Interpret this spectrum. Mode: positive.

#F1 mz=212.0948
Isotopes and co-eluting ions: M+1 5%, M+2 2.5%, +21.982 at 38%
58.0659	41	C3H8N+
59.0500	9	C3H7O+
72.0815	35	C4H10N+
77.9635	11
77.9730	16
77.9785	9
77.9883	6
77.9921	6
77.9955	14
78.0006	5	CH4NOS+
78.0077	11
78.0125	5
88.0764	13	C4H10NO+
90.0919	45	C4H12NO+
121.8338	19
121.8526	21
121.8622	15
121.8758	19
121.8845	7
121.9000	7
123.0116	35	C3H7O3S+ (C4H11NO lost)
141.0216	6	C3H9O4S+ (C4H9N lost)
168.0686	15
212.0950	999	C7H18NO4S+ precursor
Result: Ion formula C7H18NO4S+; adduct and structure open. Likely class: Organic sulfonic acids and derivatives. Eluted at 12 s.
Possible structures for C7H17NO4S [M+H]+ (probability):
C[N+](C)(CCO)CCCS(=O)(=O)[O-]: 0.38
other: 0.62

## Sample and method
Species: Mus musculus
Instrument: Thermo Q Exactive HF hybrid Orbitrap
Study design: Mouse pancreatic cancer cells were treated with the glutamine antagonist DON, its pro-drug DRP-104, or vehicle to study effects on cellular metabolism. The design compares treated and vehicle cells by untargeted HILIC LC-MS metabolomics.
Sample metadata: treatment: DRP-104 (sirpiglenastat, DON pro-drug); material: cultured cells; chromatography: HILIC; SeQuant ZIC- pHILIC (150 x 2.1mm, 5um)
Title: Targeting Pancreatic Cancer Metabolic Dependencies through Glutamine Antagonism.
